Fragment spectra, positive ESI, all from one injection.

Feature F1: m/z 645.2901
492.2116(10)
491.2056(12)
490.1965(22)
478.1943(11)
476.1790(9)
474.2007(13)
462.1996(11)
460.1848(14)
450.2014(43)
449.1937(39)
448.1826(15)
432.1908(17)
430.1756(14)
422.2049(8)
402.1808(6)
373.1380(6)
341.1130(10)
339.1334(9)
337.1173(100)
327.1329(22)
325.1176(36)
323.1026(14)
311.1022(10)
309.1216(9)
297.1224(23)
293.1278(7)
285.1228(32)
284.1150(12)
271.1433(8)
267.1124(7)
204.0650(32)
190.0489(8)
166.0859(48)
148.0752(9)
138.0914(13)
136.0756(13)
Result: Likely formula C35H40N4O8 ([M+H]+, ion C35H41N4O8+). Class: Tetrapyrroles and derivatives. Observed at 7.7 min.
Ranked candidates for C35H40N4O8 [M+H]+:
- 0.48 C=CC1=C(C)C(Cc2[nH]c(C3c4[nH]c(Cc5[nH]c(C=O)c(C)c5CCO)c(C)c4C(=O)C3C(=O)OC)c(CCC(=O)O)c2C)NC1=O
- 0.52 other
Peak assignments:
- 492.2116: C27H30N3O6+
- 491.2056: C29H31O7+
- 490.1965: C27H28N3O6+
- 474.2007: C27H28N3O5+
- 462.1996: C23H30N2O8+•
- 460.1848: C26H26N3O5+
- 450.2014: C25H28N3O5+
- 432.1908: C25H26N3O4+
- 430.1756: C25H24N3O4+
- 402.1808: C24H24N3O3+
- 373.1380: C19H21N2O6+
- 341.1130: C18H17N2O5+
- 339.1334: C19H19N2O4+
- 337.1173: C19H17N2O4+
- 327.1329: C18H19N2O4+
- 325.1176: C18H17N2O4+
- 323.1026: C18H15N2O4+
- 311.1022: C17H15N2O4+
- 297.1224: C17H17N2O3+
- 293.1278: C18H17N2O2+
- 285.1228: C16H17N2O3+
- 284.1150: C16H16N2O3+•
- 271.1433: C16H19N2O2+
- 267.1124: C16H15N2O2+
- 204.0650: C11H10NO3+
- 190.0489: C10H8NO3+
- 166.0859: C9H12NO2+
- 148.0752: C9H10NO+
- 138.0914: C8H12NO+
- 136.0756: C8H10NO+

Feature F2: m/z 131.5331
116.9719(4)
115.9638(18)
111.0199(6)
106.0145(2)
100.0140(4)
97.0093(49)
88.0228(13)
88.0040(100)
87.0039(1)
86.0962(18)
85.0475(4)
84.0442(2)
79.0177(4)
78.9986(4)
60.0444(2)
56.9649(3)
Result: No annotation. Observed at 7.8 min.

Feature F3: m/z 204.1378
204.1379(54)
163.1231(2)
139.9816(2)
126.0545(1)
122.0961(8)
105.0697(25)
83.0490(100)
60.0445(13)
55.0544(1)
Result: Likely formula C13H17NO ([M+H]+, ion C13H18NO+). Observed at 8.3 min.
Ranked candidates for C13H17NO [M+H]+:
- 0.48 3-methyl-N-(2-phenylethyl)-2-butenamide, CC(C)=CC(=O)NCCc1ccccc1
- 0.05 2-methyl-N-(2-phenylethyl)but-2-enamide, CC=C(C)C(=O)NCCc1ccccc1
- 0.47 other
Peak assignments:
- 204.1379: precursor
- 122.0961: C8H12N+ (loss of C5H6O)
- 105.0697: C8H9+ (loss of C5H9NO)
- 83.0490: C5H7O+
- 60.0445: C2H6NO+

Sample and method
Species: Nicotiana benthamiana
Mass spectrometer: Q Exactive
Preparation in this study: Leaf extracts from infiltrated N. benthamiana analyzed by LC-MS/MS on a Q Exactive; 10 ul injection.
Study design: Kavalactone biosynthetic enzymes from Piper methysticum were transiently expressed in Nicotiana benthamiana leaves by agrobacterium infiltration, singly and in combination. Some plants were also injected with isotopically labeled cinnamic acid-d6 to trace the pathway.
Genotype: expressing PmCHS
Material: leaf
Treatment: no labeled substrate
Study: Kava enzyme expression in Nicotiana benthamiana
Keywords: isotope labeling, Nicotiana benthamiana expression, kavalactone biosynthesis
